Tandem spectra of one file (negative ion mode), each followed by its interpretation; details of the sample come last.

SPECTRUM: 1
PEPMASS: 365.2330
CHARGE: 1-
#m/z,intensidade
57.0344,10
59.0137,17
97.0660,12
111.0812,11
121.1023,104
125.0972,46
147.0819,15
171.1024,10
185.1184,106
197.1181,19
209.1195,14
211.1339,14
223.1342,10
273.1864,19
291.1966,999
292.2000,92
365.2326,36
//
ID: Composition C21H33O5-; not identified further. Energy setting: 27.5.

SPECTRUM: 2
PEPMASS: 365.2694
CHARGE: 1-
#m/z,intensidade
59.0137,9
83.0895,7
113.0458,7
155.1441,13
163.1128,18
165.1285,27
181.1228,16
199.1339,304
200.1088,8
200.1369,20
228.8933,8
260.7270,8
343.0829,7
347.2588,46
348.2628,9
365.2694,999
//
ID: Composition C22H37O4-; not identified further. Energy setting: 27.5.

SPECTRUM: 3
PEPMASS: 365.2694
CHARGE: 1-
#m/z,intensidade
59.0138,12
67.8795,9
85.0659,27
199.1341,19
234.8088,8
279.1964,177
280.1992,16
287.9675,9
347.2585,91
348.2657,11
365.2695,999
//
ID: Composition C22H37O4-; not identified further. Energy setting: 27.5.

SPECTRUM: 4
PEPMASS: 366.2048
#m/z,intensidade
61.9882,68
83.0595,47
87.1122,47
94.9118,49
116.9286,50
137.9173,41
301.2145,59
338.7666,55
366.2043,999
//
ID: No annotation. Energy setting: 27.5.

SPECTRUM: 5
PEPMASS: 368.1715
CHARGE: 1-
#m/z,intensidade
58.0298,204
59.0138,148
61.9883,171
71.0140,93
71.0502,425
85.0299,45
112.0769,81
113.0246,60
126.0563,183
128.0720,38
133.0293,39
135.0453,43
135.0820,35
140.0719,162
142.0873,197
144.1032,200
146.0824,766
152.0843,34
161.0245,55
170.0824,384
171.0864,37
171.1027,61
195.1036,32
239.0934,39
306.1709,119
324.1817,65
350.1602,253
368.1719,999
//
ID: Composition C18H26NO7-; not identified further. Energy setting: 27.5.

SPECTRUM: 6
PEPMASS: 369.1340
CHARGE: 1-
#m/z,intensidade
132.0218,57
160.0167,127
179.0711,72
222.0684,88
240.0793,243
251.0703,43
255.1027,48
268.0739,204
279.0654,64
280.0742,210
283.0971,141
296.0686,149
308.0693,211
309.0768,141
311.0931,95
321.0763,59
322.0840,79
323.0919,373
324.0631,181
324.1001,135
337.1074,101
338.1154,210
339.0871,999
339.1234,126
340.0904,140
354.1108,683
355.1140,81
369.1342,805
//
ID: Likely formula C21H22O6 ([M-H]-, ion C21H21O6-). Energy setting: 27.5.

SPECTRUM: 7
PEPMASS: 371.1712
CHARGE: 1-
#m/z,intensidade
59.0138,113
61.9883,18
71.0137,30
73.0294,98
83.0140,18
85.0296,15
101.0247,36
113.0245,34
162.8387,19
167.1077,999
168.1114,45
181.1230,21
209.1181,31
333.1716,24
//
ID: Composition C18H27O8-; not identified further. Energy setting: 27.5.

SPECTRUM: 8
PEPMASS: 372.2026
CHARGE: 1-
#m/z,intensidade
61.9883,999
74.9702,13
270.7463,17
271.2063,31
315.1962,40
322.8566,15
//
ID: Composition C18H30NO7-; not identified further. Energy setting: 27.5.

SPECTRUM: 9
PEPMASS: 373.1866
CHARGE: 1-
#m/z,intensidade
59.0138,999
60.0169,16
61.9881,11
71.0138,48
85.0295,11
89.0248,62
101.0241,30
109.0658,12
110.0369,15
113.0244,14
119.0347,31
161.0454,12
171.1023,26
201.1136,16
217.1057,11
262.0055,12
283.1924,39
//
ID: Likely formula C18H30O8 ([M-H]-, ion C18H29O8-). Energy setting: 27.5.

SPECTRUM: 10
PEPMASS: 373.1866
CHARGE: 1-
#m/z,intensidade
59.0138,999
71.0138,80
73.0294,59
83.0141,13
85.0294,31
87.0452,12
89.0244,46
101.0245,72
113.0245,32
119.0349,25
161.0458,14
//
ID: Likely formula C18H30O8 ([M-H]-, ion C18H29O8-). Energy setting: 27.5.

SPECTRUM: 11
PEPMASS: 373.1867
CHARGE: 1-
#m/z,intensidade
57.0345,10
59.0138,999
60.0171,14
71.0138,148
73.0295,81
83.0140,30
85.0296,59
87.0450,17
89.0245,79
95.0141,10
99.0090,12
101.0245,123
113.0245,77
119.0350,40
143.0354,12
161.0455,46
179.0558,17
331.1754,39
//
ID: Likely formula C18H30O8 ([M-H]-, ion C18H29O8-). Energy setting: 27.5.

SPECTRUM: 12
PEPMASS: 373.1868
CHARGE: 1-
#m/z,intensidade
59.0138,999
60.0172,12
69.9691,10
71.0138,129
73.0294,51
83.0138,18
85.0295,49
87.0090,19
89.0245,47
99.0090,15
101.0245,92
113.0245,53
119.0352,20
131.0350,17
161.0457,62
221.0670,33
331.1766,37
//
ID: Likely formula C18H30O8 ([M-H]-, ion C18H29O8-). Energy setting: 27.5.

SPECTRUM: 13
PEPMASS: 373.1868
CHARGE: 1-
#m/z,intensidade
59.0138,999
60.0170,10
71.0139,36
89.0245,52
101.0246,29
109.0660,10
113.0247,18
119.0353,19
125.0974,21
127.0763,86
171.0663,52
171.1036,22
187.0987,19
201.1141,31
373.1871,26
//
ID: Likely formula C18H30O8 ([M-H]-, ion C18H29O8-). Energy setting: 27.5.

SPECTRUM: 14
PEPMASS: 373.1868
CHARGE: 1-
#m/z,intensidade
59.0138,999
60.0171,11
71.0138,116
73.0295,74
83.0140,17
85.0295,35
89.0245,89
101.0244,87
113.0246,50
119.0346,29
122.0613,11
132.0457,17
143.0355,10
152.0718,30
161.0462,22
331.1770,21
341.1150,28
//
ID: Likely formula C18H30O8 ([M-H]-, ion C18H29O8-). Energy setting: 27.5.

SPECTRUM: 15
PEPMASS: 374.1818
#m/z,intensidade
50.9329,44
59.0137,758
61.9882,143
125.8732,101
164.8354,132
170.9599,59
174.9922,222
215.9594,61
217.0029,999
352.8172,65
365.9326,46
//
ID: Not annotated. Energy setting: 27.5.

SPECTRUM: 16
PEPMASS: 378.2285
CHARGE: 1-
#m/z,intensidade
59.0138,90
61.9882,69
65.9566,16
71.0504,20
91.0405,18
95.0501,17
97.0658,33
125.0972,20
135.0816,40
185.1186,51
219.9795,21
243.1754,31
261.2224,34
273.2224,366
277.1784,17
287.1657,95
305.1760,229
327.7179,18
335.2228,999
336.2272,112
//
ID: Likely formula C21H33NO5 ([M-H]-, ion C21H32NO5-). Energy setting: 27.5.

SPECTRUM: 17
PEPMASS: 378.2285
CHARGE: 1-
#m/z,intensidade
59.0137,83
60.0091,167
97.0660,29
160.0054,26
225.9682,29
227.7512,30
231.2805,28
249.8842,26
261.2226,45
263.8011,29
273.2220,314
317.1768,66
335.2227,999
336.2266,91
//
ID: Likely formula C21H33NO5 ([M-H]-, ion C21H32NO5-). Energy setting: 27.5.

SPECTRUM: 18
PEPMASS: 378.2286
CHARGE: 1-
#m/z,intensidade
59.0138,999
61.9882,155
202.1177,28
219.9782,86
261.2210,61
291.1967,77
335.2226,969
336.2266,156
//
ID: Best ion formula, uncertain: C21H32NO5-. Energy setting: 27.5.

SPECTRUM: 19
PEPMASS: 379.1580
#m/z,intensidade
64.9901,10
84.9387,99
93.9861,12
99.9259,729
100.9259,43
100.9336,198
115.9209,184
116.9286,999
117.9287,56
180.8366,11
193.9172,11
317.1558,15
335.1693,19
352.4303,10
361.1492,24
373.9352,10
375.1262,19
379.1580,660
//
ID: No confident match or formula. Energy setting: 27.5.

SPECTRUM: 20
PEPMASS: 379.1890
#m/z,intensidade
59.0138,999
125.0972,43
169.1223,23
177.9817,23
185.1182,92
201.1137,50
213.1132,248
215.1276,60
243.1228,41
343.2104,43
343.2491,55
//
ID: Unassigned. Energy setting: 27.5.

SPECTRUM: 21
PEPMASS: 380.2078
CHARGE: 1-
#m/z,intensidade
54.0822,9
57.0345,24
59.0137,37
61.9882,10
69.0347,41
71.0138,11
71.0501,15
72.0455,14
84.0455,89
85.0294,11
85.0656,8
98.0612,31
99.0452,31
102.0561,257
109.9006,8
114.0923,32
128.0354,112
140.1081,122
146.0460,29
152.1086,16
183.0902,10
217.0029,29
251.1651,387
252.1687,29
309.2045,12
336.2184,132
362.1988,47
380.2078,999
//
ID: Composition C20H30NO6-; not identified further. Energy setting: 27.5.

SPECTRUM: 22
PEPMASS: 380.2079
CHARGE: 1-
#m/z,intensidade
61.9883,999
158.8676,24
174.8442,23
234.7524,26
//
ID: Composition C20H30NO6-; not identified further. Energy setting: 27.5.

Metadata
Source given for the study: Sagittaria trifolia
Instrument: Q Exactive
Data set: Reference metabolome of Sagittaria trifolia, several tissues, redundant spectra removed
